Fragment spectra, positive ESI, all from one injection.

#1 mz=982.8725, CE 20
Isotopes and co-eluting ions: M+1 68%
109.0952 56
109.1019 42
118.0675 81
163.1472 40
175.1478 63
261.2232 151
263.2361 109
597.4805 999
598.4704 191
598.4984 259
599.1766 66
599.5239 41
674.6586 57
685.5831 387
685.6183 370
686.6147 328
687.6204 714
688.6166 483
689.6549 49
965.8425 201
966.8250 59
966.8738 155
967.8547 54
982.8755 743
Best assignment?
Ion formula C63H116NO6+; adduct and structure open. Likely class: Glycerolipids. Estimated probability 0.99. Eluted at 608 s.
Annotated peaks: 109.1019 C8H13+; 163.1472 C12H19+; 175.1478 C13H19+; 261.2232 C18H29O+; 263.2361 C18H31O+; 598.4984 C35H68NO6+; 599.5239 C36H71O6+; 674.6586 C48H84N+; 685.5831 C44H77O5+; 685.6183 C45H81O4+; 686.6147 C44H80NO4+; 689.6549 C49H85O+; 982.8755 precursor

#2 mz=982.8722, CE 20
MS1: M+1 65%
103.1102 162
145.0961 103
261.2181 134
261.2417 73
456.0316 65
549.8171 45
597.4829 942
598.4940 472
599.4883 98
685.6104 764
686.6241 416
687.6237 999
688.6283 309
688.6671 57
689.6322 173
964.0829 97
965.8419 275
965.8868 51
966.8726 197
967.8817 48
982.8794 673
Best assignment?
Ion formula C63H116NO6+; adduct and structure open. Likely class: Glycerolipids. Estimated probability 1.00. Eluted at 608 s.
Annotated peaks: 103.1102 C6H15O+; 261.2417 C15H33O3+; 597.4829 C39H65O4+; 685.6104 C45H81O4+; 686.6241 C41H84NO6+; 687.6237 C45H83O4+; 688.6671 C45H86NO3+; 982.8794 precursor

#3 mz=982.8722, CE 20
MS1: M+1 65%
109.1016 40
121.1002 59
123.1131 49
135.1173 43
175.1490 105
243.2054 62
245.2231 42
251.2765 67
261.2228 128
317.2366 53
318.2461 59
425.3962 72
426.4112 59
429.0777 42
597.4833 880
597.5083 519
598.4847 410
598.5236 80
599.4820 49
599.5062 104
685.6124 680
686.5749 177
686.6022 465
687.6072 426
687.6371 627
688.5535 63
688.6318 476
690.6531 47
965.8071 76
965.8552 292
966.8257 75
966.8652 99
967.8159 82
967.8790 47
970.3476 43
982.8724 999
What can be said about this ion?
Ion formula C63H116NO6+; adduct and structure open. Likely class: Glycerolipids. Estimated probability 0.97. Eluted at 608 s.
Annotated peaks: 109.1016 C8H13+; 121.1002 C9H13+; 135.1173 C10H15+; 175.1490 C13H19+; 261.2228 C18H29O+; 425.3962 C27H53O3+; 426.4112 C30H52N+; 597.4833 C39H65O4+; 597.5083 C36H69O6+; 598.5236 C39H68NO3+; 599.5062 C39H67O4+; 685.6124 C45H81O4+; 686.5749 C43H76NO5+; 686.6022 C44H80NO4+; 688.5535 C42H74NO6+; 690.6531 C48H84NO+; 965.8552 C63H113O6+ (loss of NH3); 982.8724 precursor

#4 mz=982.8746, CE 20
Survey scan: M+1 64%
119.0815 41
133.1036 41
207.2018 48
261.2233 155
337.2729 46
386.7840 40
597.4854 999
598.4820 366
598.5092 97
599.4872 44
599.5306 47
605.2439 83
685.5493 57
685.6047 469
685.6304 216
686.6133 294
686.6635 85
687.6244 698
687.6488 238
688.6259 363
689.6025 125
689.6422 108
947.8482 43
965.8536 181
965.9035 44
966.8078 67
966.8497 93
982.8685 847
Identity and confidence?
Precursor ion composition C63H116NO6+; no structure assigned. Eluted at 609 s.
Annotated peaks: 261.2233 C18H29O+; 337.2729 C21H37O3+; 597.4854 C39H65O4+; 598.4820 C38H64NO4+; 598.5092 C35H68NO6+; 599.5306 C36H71O6+; 685.6304 C42H85O6+; 686.6133 C44H80NO4+; 686.6635 C42H88NO5+; 687.6244 C45H83O4+; 687.6488 C42H87O6+; 688.6259 C44H82NO4+; 689.6025 C44H81O5+; 689.6422 C45H85O4+; 947.8482 C63H111O5+ (loss of H2O + NH3); 965.8536 C63H113O6+ (loss of NH3); 966.8497 C62H112NO6+ (loss of CH4); 982.8685 precursor

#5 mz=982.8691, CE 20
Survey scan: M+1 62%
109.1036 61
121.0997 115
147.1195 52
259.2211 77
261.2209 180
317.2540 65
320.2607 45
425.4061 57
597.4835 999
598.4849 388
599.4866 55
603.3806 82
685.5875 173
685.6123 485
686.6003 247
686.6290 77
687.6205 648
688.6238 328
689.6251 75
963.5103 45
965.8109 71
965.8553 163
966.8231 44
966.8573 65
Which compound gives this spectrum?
Ion formula C63H116NO6+; adduct and structure open. Likely class: Glycerolipids. Estimated probability 1.00. Eluted at 609 s.
Annotated peaks: 121.0997 C9H13+; 261.2209 C18H29O+; 320.2607 C20H34NO2+; 597.4835 C39H65O4+; 685.6123 C45H81O4+; 686.6290 C41H84NO6+; 688.6238 C44H82NO4+; 965.8553 C63H113O6+ (loss of NH3)

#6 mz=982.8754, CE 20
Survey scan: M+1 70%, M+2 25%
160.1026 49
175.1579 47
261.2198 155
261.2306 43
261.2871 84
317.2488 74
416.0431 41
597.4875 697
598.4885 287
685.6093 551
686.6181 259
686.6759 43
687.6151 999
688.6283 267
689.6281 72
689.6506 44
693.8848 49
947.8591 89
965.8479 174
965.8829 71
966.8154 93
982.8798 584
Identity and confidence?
Ion formula C63H116NO6+; adduct and structure open. Likely class: Glycerolipids. Estimated probability 1.00. Eluted at 610 s.
Annotated peaks: 261.2198 C18H29O+; 317.2488 C21H33O2+; 597.4875 C39H65O4+; 685.6093 C45H81O4+; 686.6759 C46H88NO2+; 688.6283 C44H82NO4+; 689.6506 C45H85O4+; 965.8479 C63H113O6+ (loss of NH3); 982.8798 precursor

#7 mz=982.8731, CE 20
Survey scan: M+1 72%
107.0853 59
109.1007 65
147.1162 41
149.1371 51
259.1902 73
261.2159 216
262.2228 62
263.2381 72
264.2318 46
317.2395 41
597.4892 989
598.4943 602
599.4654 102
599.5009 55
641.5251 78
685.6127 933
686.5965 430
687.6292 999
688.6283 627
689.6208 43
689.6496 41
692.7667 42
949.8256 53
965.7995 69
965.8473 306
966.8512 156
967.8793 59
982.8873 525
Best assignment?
Ion formula C63H116NO6+; adduct and structure open. Likely class: Glycerolipids. Estimated probability 1.00. Eluted at 610 s.
Annotated peaks: 107.0853 C8H11+; 109.1007 C8H13+; 147.1162 C11H15+; 259.1902 C14H27O4+; 263.2381 C18H31O+; 264.2318 C17H30NO+; 597.4892 C39H65O4+; 599.4654 C38H63O5+; 599.5009 C39H67O4+; 685.6127 C45H81O4+; 687.6292 C45H83O4+; 688.6283 C44H82NO4+; 689.6496 C45H85O4+; 692.7667 C47H98NO+; 965.8473 C63H113O6+ (loss of NH3); 966.8512 C62H112NO6+ (loss of CH4); 982.8873 precursor

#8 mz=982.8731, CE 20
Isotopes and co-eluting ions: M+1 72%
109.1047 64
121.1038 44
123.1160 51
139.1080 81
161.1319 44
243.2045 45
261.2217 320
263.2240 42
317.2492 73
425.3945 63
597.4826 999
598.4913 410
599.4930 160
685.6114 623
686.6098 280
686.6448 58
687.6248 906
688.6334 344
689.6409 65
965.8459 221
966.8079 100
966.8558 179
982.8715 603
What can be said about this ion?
Ion formula C63H116NO6+; adduct and structure open. Likely class: Glycerolipids. Estimated probability 1.00. Eluted at 611 s.
Annotated peaks: 123.1160 C9H15+; 161.1319 C12H17+; 261.2217 C18H29O+; 317.2492 C21H33O2+; 597.4826 C39H65O4+; 685.6114 C45H81O4+; 686.6098 C44H80NO4+; 686.6448 C45H84NO3+; 687.6248 C45H83O4+; 689.6409 C45H85O4+; 965.8459 C63H113O6+ (loss of NH3); 966.8558 C62H112NO6+ (loss of CH4); 982.8715 precursor

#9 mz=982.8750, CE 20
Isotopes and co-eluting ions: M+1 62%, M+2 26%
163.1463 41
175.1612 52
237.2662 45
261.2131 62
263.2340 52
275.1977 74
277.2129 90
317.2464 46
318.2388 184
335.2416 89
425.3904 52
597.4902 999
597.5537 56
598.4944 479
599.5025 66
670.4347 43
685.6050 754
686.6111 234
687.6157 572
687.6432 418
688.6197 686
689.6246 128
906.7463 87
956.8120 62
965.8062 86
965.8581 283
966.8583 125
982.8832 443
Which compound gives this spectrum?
Ion formula C63H116NO6+; adduct and structure open. Likely class: Glycerolipids. Estimated probability 1.00. Eluted at 611 s.
Annotated peaks: 317.2464 C21H33O2+; 335.2416 C17H35O6+; 597.4902 C39H65O4+; 599.5025 C39H67O4+; 687.6432 C42H87O6+; 688.6197 C44H82NO4+; 965.8581 C63H113O6+ (loss of NH3); 982.8832 precursor

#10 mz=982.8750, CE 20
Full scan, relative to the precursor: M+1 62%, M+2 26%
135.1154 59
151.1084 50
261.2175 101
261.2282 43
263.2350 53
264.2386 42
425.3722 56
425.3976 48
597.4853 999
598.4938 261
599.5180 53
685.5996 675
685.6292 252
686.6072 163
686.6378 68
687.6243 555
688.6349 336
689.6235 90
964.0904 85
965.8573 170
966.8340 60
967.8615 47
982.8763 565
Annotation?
Ion formula C63H116NO6+; adduct and structure open. Likely class: Glycerolipids. Estimated probability 0.99. Eluted at 611 s.
Annotated peaks: 135.1154 C10H15+; 263.2350 C18H31O+; 425.3976 C27H53O3+; 597.4853 C39H65O4+; 685.6292 C42H85O6+; 686.6072 C44H80NO4+; 686.6378 C45H84NO3+; 687.6243 C45H83O4+; 965.8573 C63H113O6+ (loss of NH3); 982.8763 precursor

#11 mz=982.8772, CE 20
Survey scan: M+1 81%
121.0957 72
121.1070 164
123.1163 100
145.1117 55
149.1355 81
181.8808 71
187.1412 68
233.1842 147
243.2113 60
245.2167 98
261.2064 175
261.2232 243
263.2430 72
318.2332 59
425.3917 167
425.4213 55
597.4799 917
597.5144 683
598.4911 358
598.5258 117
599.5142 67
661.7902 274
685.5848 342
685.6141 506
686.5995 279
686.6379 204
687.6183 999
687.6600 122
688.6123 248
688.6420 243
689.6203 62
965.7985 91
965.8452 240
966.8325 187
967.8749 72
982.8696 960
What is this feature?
Ion formula C63H116NO6+; adduct and structure open. Likely class: Glycerolipids. Estimated probability 0.99. Eluted at 612 s.
Annotated peaks: 123.1163 C9H15+; 243.2113 C18H27+; 261.2064 C14H29O4+; 261.2232 C18H29O+; 597.5144 C36H69O6+; 685.6141 C45H81O4+; 686.6379 C45H84NO3+; 687.6600 C46H87O3+; 688.6420 C41H86NO6+; 965.8452 C63H113O6+ (loss of NH3); 982.8696 precursor

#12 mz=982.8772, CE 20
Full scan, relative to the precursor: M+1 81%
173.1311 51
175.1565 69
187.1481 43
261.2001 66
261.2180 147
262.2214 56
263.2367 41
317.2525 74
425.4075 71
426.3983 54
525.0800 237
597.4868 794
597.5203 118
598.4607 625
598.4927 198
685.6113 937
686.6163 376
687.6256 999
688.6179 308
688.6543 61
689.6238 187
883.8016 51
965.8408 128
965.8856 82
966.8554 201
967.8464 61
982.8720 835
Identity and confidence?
Ion formula C63H116NO6+; adduct and structure open. Likely class: Glycerolipids. Estimated probability 1.00. Eluted at 612 s.
Annotated peaks: 173.1311 C13H17+; 187.1481 C14H19+; 263.2367 C18H31O+; 426.3983 C26H52NO3+; 597.4868 C39H65O4+; 597.5203 C40H69O3+; 685.6113 C45H81O4+; 687.6256 C45H83O4+; 688.6179 C44H82NO4+; 688.6543 C45H86NO3+; 966.8554 C62H112NO6+ (loss of CH4); 982.8720 precursor

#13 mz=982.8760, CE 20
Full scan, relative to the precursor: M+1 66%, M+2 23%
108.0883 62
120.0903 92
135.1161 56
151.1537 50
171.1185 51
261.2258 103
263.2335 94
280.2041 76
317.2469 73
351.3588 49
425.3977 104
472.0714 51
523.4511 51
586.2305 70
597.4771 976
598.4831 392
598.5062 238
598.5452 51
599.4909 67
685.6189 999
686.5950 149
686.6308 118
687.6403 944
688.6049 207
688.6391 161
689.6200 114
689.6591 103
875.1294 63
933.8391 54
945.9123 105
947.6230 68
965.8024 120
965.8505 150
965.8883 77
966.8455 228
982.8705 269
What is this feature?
Ion formula C63H116NO6+; adduct and structure open. Likely class: Glycerolipids. Estimated probability 0.98. Eluted at 612 s.
Annotated peaks: 135.1161 C10H15+; 171.1185 C13H15+; 280.2041 C20H26N+; 317.2469 C21H33O2+; 351.3588 C24H47O+; 425.3977 C27H53O3+; 598.5062 C35H68NO6+; 598.5452 C36H72NO5+; 685.6189 C45H81O4+; 686.6308 C41H84NO6+; 688.6391 C41H86NO6+; 689.6591 C49H85O+; 965.8505 C63H113O6+ (loss of NH3); 966.8455 C62H112NO6+ (loss of CH4); 982.8705 precursor

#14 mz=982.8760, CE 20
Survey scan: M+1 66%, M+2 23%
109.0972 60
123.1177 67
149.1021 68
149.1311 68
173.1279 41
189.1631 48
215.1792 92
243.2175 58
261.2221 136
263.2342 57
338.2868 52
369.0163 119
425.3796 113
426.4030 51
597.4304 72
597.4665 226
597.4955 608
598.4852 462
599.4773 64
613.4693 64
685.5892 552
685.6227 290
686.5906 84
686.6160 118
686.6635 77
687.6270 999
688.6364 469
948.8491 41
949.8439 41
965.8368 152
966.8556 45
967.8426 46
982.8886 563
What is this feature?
Ion formula C63H116NO6+; adduct and structure open. Likely class: Glycerolipids. Estimated probability 0.98. Eluted at 612 s.
Annotated peaks: 123.1177 C9H15+; 149.1311 C11H17+; 189.1631 C14H21+; 215.1792 C16H23+; 261.2221 C18H29O+; 338.2868 C24H36N+; 425.3796 C30H49O+; 598.4852 C38H64NO4+; 686.6635 C42H88NO5+; 687.6270 C45H83O4+; 966.8556 C62H112NO6+ (loss of CH4); 982.8886 precursor

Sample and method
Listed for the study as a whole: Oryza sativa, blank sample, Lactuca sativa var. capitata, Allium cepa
Instrument: Waters Xevo G2 Q-Tof
Sample metadata: organism: Cucurbita pepo var. melopepo; tissue: fruit storage parenchyma(fruit flesh)
Dataset: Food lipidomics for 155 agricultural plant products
